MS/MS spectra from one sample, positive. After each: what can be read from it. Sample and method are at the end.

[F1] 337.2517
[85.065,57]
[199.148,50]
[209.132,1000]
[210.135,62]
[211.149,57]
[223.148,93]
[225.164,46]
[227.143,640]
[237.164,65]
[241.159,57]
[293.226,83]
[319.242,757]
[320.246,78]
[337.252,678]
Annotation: Best ion formula, uncertain: C24H33O+. May be an in-source fragment. RT = 5.7 min.
Peak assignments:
  337.252: C24H33O+ (precursor)
  319.242: C24H31+
  293.226: C22H29+
  241.159: C17H21O+
  237.164: C18H21+
  227.143: C16H19O+
  225.164: C17H21+
  223.148: C17H19+
  209.132: C16H17+
  199.148: C15H19+
  85.065: C5H9O+

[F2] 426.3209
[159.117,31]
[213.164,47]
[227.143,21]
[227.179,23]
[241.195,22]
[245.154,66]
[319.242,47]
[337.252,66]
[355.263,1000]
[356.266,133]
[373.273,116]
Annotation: cholic acid, C24H40O5, [M+NH4]+, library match (level 2). SMILES CC(CCC(=O)O)C1CCC2C3C(O)CC4CC(O)CCC4(C)C3CC(O)C12C. RT = 5.6 min.
Peak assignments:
  373.273: C24H37O3+
  355.263: C24H35O2+
  337.252: C24H33O+
  227.179: C17H23+
  213.164: C16H21+
  159.117: C12H15+

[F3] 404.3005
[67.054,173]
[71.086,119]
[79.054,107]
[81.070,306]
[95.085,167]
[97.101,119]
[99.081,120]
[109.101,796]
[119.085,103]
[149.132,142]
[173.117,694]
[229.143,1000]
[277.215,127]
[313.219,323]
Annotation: Ion C21H42NO6+, likely [M+NH4]+ of C21H38O6; structure open. RT = 6.0 min.
Peak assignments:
  277.215: C18H29O2+
  229.143: C12H21O4+
  173.117: C9H17O3+
  149.132: C11H17+
  119.085: C9H11+
  109.101: C8H13+
  99.081: C6H11O+
  97.101: C7H13+
  95.085: C7H11+
  81.070: C6H9+
  79.054: C6H7+
  71.086: C5H11+
  67.054: C5H7+

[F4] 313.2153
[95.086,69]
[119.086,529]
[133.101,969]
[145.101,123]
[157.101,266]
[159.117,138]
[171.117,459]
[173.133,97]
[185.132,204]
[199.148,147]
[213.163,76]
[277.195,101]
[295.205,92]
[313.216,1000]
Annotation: Best ion formula, uncertain: C21H29O2+. RT = 5.6 min.
Peak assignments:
  313.216: C21H29O2+ (precursor)
  295.205: C21H27O+
  277.195: C21H25+
  213.163: C16H21+
  199.148: C15H19+
  185.132: C14H17+
  173.133: C13H17+
  171.117: C13H15+
  159.117: C12H15+
  157.101: C12H13+
  145.101: C11H13+
  133.101: C10H13+
  119.086: C9H11+
  95.086: C7H11+

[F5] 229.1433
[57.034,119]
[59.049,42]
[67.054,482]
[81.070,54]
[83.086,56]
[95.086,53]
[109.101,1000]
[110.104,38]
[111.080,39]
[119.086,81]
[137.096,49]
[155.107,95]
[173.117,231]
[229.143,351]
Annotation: Ion C12H21O4+, likely [M+H]+ of C12H20O4; structure open. RT = 6.0 min.
Peak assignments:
  229.143: C12H21O4+ (precursor)
  173.117: C9H17O3+
  155.107: C9H15O2+
  137.096: C9H13O+
  119.086: C9H11+
  109.101: C8H13+
  95.086: C7H11+
  83.086: C6H11+
  81.070: C6H9+
  67.054: C5H7+
  59.049: C3H7O+
  57.034: C3H5O+

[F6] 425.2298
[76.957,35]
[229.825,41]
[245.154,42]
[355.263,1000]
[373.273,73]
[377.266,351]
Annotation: No confident match or formula. RT = 5.9 min

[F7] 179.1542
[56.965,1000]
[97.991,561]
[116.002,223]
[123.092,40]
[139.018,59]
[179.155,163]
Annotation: No annotation. RT = 6.0 min

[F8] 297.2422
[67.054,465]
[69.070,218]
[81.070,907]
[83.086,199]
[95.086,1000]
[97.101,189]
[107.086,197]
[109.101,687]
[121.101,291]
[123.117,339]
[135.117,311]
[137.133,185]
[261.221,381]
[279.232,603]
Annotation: Composition C18H33O3+; not identified further. RT = 5.9 min.
Peak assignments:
  279.232: C18H31O2+
  261.221: C18H29O+
  137.133: C10H17+
  135.117: C10H15+
  123.117: C9H15+
  121.101: C9H13+
  109.101: C8H13+
  107.086: C8H11+
  97.101: C7H13+
  95.086: C7H11+
  83.086: C6H11+
  81.070: C6H9+
  69.070: C5H9+
  67.054: C5H7+

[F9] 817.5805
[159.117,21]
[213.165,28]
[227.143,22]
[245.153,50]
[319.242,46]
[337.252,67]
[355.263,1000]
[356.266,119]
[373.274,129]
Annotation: Composition C48H81O10+; not identified further. Likely class: Steroids and steroid derivatives. RT = 5.7 min.
Peak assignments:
  373.274: C24H37O3+
  355.263: C24H35O2+
  337.252: C24H33O+
  319.242: C24H31+
  245.153: C16H21O2+
Structure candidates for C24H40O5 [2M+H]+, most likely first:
  30% cholic acid, CC(CCC(=O)O)C1CCC2C3C(O)CC4CC(O)CCC4(C)C3CC(O)C12C
  70% not listed

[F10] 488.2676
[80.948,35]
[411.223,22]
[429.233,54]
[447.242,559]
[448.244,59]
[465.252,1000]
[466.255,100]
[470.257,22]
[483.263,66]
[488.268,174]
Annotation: Not annotated. RT = 5.8 min

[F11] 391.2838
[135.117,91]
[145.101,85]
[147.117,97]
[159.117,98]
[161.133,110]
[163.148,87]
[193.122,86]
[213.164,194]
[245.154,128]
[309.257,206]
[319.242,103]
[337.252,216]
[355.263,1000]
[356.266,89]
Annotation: Neutral formula C24H40O5 ([M+H-H2O]+); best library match cholic acid, SMILES CC(CCC(=O)O)C1CCC2C3C(O)CC4CC(O)CCC4(C)C3CC(O)C12C. The isomer 6a,12a-Dihydroxylithocholic acid (CC(CCC(=O)O)C1CCC2C3CC(O)C4CC(O)CCC4(C)C3CC(O)C12C) fits about as well. RT = 5.6 min.
Peak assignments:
  355.263: C24H35O2+
  337.252: C24H33O+
  319.242: C24H31+
  309.257: C23H33+
  245.154: C16H21O2+
  213.164: C16H21+
  193.122: C12H17O2+
  163.148: C12H19+
  161.133: C12H17+
  159.117: C12H15+
  147.117: C11H15+
  145.101: C11H13+
  135.117: C10H15+

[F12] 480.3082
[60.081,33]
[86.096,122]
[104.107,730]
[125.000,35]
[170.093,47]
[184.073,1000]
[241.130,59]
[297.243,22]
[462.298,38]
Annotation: LPC 15:1, C23H46NO7P, [M+H]+; lysophosphatidylcholine by its class-specific fragments. RT = 6.2 min.
Peak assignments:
  184.073: C5H15NO4P+
  104.107: C5H14NO+
  86.096: C5H12N+

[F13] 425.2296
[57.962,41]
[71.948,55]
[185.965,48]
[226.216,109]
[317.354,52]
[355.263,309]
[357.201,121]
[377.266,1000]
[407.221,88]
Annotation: No confident match or formula. RT = 6.0 min

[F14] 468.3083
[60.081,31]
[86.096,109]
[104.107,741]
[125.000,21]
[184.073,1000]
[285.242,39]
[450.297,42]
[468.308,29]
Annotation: Fragments are those of a lysophosphatidylcholine. Mass fits LPC 14:0, C22H46NO7P, as [M+H]+. Branching and the place of the chain on the backbone are not determined. RT = 6.2 min.
Peak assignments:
  468.308: C22H47NO7P+ (precursor)
  450.297: C22H45NO6P+
  184.073: C5H15NO4P+
  104.107: C5H14NO+
  86.096: C5H12N+

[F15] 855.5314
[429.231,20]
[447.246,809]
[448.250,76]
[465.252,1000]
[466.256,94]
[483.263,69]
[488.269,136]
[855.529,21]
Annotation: Unassigned. RT = 5.6 min

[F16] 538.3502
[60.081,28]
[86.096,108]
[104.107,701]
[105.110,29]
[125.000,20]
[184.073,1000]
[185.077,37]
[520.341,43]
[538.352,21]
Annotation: [M+H]+ of LPC 18:1;O, C26H52NO8P. RT = 5.6 min.
Peak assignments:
  538.352: C26H53NO8P+ (precursor)
  520.341: C26H51NO7P+
  184.073: C5H15NO4P+
  104.107: C5H14NO+
  86.096: C5H12N+

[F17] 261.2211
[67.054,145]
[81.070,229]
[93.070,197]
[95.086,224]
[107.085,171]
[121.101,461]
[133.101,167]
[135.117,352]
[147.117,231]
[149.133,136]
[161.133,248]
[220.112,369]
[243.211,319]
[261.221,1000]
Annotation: Composition C18H29O+; not identified further. Likely class: Fatty Acyls. RT = 6.0 min.
Peak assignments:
  261.221: C18H29O+ (precursor)
  243.211: C18H27+
  161.133: C12H17+
  149.133: C11H17+
  147.117: C11H15+
  135.117: C10H15+
  133.101: C10H13+
  121.101: C9H13+
  107.085: C8H11+
  95.086: C7H11+
  93.070: C7H9+
  81.070: C6H9+
  67.054: C5H7+

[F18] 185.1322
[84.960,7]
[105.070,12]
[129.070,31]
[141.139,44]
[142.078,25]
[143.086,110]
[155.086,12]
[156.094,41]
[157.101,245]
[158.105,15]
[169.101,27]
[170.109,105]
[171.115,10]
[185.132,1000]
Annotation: Composition C14H17+; not identified further. RT = 5.7 min.
Peak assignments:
  185.132: C14H17+ (precursor)
  170.109: C13H14+•
  169.101: C13H13+
  157.101: C12H13+
  156.094: C12H12+•
  155.086: C12H11+
  143.086: C11H11+
  142.078: C11H10+•
  129.070: C10H9+
  105.070: C8H9+

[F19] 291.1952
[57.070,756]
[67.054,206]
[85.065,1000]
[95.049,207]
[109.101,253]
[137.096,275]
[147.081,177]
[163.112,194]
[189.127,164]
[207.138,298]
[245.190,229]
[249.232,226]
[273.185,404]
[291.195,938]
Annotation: Composition C18H27O3+; not identified further. RT = 6.2 min.
Peak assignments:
  291.195: C18H27O3+ (precursor)
  273.185: C18H25O2+
  245.190: C17H25O+
  207.138: C13H19O2+
  189.127: C13H17O+
  163.112: C11H15O+
  147.081: C10H11O+
  137.096: C9H13O+
  109.101: C8H13+
  95.049: C6H7O+
  85.065: C5H9O+
  67.054: C5H7+
  57.070: C4H9+

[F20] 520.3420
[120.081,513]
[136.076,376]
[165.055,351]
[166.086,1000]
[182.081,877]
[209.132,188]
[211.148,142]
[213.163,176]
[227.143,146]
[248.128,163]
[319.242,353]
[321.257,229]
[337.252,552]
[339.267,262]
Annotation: Ion C33H46NO4+, likely [M+H-2H2O]+ of C33H49NO6; structure open. RT = 6.0 min.
Peak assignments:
  337.252: C24H33O+
  321.257: C24H33+
  319.242: C24H31+
  248.128: C14H18NO3+
  227.143: C16H19O+
  213.163: C16H21+
  211.148: C16H19+
  209.132: C16H17+
  182.081: C9H12NO3+
  166.086: C9H12NO2+
  165.055: C9H9O3+
  136.076: C8H10NO+
  120.081: C8H10N+
Structure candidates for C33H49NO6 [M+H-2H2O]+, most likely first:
  16% Tyr-HDCA, CC(CCC(=O)NC(Cc1ccc(O)cc1)C(=O)O)C1CCC2C3CC(O)C4CC(O)CCC4(C)C3CCC12C (in silico)
  84% not listed

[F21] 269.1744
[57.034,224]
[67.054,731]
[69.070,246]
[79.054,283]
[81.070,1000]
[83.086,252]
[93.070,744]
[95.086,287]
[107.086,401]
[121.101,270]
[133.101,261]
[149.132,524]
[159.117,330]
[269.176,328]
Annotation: Composition C15H25O4+; not identified further. RT = 5.9 min.
Peak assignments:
  269.176: C15H25O4+ (precursor)
  159.117: C12H15+
  149.132: C11H17+
  133.101: C10H13+
  121.101: C9H13+
  107.086: C8H11+
  95.086: C7H11+
  93.070: C7H9+
  83.086: C6H11+
  81.070: C6H9+
  79.054: C6H7+
  69.070: C5H9+
  67.054: C5H7+
  57.034: C3H5O+

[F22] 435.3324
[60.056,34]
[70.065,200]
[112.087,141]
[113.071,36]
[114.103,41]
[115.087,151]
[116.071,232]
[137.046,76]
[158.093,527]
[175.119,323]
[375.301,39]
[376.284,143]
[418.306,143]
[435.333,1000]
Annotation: Ion C24H43N4O3+, likely [M+H]+ of C24H42N4O3; structure open. RT = 5.8 min.
Peak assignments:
  435.333: C24H43N4O3+ (precursor)
  418.306: C24H40N3O3+
  376.284: C23H38NO3+
  375.301: C23H39N2O2+
  175.119: C6H15N4O2+
  158.093: C6H12N3O2+
  137.046: C5H5N4O+
  116.071: C5H10NO2+
  115.087: C5H11N2O+
  114.103: C5H12N3+
  113.071: C5H9N2O+
  112.087: C5H10N3+
  70.065: C4H8N+

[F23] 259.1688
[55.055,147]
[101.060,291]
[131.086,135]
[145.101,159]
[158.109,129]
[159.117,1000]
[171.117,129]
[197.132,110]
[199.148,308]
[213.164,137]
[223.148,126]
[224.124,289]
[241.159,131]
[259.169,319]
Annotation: Composition C17H23O2+; not identified further. RT = 5.7 min.
Peak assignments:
  259.169: C17H23O2+ (precursor)
  241.159: C17H21O+
  223.148: C17H19+
  213.164: C16H21+
  199.148: C15H19+
  197.132: C15H17+
  171.117: C13H15+
  159.117: C12H15+
  158.109: C12H14+•
  145.101: C11H13+
  131.086: C10H11+
  101.060: C5H9O2+
  55.055: C4H7+

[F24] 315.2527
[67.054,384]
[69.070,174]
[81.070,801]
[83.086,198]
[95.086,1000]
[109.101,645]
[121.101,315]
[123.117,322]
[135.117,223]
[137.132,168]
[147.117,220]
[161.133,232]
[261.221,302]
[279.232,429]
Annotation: Ion C18H35O4+, likely [M+H]+ of C18H34O4; structure open. RT = 5.9 min.
Peak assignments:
  279.232: C18H31O2+
  261.221: C18H29O+
  161.133: C12H17+
  147.117: C11H15+
  137.132: C10H17+
  135.117: C10H15+
  123.117: C9H15+
  121.101: C9H13+
  109.101: C8H13+
  95.086: C7H11+
  83.086: C6H11+
  81.070: C6H9+
  69.070: C5H9+
  67.054: C5H7+
Structure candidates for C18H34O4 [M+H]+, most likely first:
  10% 18-hydroxy-(9,10)-epoxy-octadecanoate, O=C(O)CCCCCCCC1OC1CCCCCCCCO
  90% not listed

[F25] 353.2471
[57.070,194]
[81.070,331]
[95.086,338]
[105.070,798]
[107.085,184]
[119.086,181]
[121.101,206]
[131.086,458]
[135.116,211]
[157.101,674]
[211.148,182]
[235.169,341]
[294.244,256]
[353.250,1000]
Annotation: No annotation. RT = 5.5 min

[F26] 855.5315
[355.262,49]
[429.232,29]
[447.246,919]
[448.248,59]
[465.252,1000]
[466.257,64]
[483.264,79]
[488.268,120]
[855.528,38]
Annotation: Unknown. RT = 5.7 min

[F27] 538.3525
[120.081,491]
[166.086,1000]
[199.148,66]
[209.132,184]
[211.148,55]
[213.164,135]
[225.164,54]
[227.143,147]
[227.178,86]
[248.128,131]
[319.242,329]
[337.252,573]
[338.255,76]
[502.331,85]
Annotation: Composition C33H48NO5+; not identified further. RT = 6.0 min.
Peak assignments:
  502.331: C33H44NO3+
  337.252: C24H33O+
  319.242: C24H31+
  248.128: C14H18NO3+
  227.143: C16H19O+
  225.164: C17H21+
  213.164: C16H21+
  211.148: C16H19+
  209.132: C16H17+
  199.148: C15H19+
  166.086: C9H12NO2+
  120.081: C8H10N+
Structure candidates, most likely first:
  30% Phe-CA, CC(CCC(=O)NC(Cc1ccccc1)C(=O)O)C1CCC2C3C(O)CC4CC(O)CCC4(C)C3CC(O)C12C as [M+H-H2O]+
  7% 7-oxophenylalaninolithocholic acid, CC(CCC(=O)NC(Cc1ccccc1)C(=O)O)C1CCC2C3C(=O)CC4CC(O)CCC4(C)C3CCC12C as [M+H]+
  4% CC(CCC(=O)NC(Cc1ccccc1)C(=O)O)C1CCC2=C3CCC4CC(O)CCC4(C)C3CC(O)C21C as [M+H]+ (in silico)
  59% not listed

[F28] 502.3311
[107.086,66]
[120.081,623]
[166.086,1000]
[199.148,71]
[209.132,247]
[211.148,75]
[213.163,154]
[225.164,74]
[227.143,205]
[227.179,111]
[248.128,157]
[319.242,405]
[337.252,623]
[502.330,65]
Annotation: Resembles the [M+H-2H2O]+ spectrum of Phe-DCA (CC(CCC(=O)NC(Cc1ccccc1)C(=O)O)C1CCC2C3CCC4CC(O)CCC4(C)C3CC(O)C12C, m/z 504.3472); the precursor differs by -H2. Ion formula C33H44NO3+. The scaffold is a hypothesis. RT = 6.0 min.
Peak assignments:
  502.330: C33H44NO3+ (precursor)
  337.252: C24H33O+
  319.242: C24H31+
  248.128: C14H18NO3+
  227.179: C17H23+
  227.143: C16H19O+
  225.164: C17H21+
  213.163: C16H21+
  211.148: C16H19+
  209.132: C16H17+
  199.148: C15H19+
  166.086: C9H12NO2+
  120.081: C8H10N+
  107.086: C8H11+

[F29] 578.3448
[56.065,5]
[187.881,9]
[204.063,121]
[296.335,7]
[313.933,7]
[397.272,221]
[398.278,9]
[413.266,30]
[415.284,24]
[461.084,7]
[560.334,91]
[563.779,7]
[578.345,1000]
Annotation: [M+Na]+ of C33H49NO6: Tyr-DCA, CC(CCC(=O)NC(Cc1ccc(O)cc1)C(=O)O)C1CCC2C3CCC4CC(O)CCC4(C)C3CC(O)C12C, or an isomer much like it. RT = 6.0 min.
Peak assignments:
  578.345: C33H49NNaO6+ (precursor)
  560.334: C33H47NNaO5+
  415.284: C26H39O4+
  413.266: C24H38NaO4+
  397.272: C24H38NaO3+
  204.063: C9H11NNaO3+

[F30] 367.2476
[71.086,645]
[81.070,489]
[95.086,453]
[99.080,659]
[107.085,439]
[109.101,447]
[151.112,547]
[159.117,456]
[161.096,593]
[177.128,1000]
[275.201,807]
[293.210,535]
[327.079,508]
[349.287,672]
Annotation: Composition C21H35O5+; not identified further. RT = 5.5 min.
Peak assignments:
  293.210: C18H29O3+
  275.201: C18H27O2+
  177.128: C12H17O+
  161.096: C11H13O+
  159.117: C12H15+
  151.112: C10H15O+
  109.101: C8H13+
  107.085: C8H11+
  99.080: C6H11O+
  95.086: C7H11+
  81.070: C6H9+
  71.086: C5H11+

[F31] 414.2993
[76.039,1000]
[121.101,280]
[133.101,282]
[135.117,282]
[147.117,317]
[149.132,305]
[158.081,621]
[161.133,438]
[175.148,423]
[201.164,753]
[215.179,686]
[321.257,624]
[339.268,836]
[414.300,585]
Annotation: Putatively Glycoursodeoxycholic acid (C26H43NO5, [M+H-2H2O]+): CC(CCC(=O)NCC(=O)O)C1CCC2C3C(O)CC4CC(O)CCC4(C)C3CCC12C. RT = 5.7 min.
Peak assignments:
  414.300: C26H40NO3+ (precursor)
  339.268: C24H35O+
  321.257: C24H33+
  215.179: C16H23+
  201.164: C15H21+
  175.148: C13H19+
  161.133: C12H17+
  158.081: C7H12NO3+ (*C(C)CCC(=O)NCC(=O)O)
  149.132: C11H17+
  147.117: C11H15+
  135.117: C10H15+
  133.101: C10H13+
  121.101: C9H13+
  76.039: C2H6NO2+

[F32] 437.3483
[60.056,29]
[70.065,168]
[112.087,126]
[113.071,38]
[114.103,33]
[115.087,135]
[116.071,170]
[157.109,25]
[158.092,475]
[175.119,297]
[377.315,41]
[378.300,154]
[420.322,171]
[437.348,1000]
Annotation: Ion C24H45N4O3+, likely [M+H]+ of C24H44N4O3; structure open. RT = 6.1 min.
Peak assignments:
  437.348: C24H45N4O3+ (precursor)
  420.322: C24H42N3O3+
  378.300: C23H40NO3+
  175.119: C6H15N4O2+
  158.092: C6H12N3O2+
  157.109: C6H13N4O+
  116.071: C5H10NO2+
  115.087: C5H11N2O+
  114.103: C5H12N3+
  113.071: C5H9N2O+
  112.087: C5H10N3+
  70.065: C4H8N+

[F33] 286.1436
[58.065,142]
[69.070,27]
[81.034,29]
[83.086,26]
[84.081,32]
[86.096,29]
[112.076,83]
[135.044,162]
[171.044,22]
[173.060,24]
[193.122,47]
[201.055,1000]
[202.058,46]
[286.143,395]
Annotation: Piperine, C17H19NO3, [M+H]+, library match (level 2). SMILES O=C(C=CC=Cc1ccc2c(c1)OCO2)N1CCCCC1 Isomers are not excluded. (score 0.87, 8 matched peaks). RT = 6.1 min.
Peak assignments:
  286.143: C17H20NO3+ (precursor)
  201.055: C12H9O3+ (*C(=O)C=CC=Cc1ccc2c(c1)OCO2)
  173.060: C11H9O2+ (*C=CC=Cc1ccc2c(c1)OCO2)
  171.044: C11H7O2+
  135.044: C8H7O2+
  112.076: C6H10NO+ (*C(=O)N1CCCCC1)
  86.096: C5H12N+ (*N1CCCCC1)
  84.081: C5H10N+ tetrahydropyridinium (piperidine type)
  69.070: C5H9+

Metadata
Source given for the study: Mammalia
MS platform: Q Exactive
Study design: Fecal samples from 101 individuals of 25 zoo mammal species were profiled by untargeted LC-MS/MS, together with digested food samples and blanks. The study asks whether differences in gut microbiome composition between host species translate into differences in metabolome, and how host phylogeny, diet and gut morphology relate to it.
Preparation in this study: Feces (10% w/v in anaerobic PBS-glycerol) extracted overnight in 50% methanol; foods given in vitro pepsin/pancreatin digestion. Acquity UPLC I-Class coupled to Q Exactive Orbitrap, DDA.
Sample metadata: material: in vitro digested food; extract: 50% methanol; method: LC-MS/MS, Q Exactive, DDA
Project: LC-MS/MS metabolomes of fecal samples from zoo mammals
Tags: Feces
Repository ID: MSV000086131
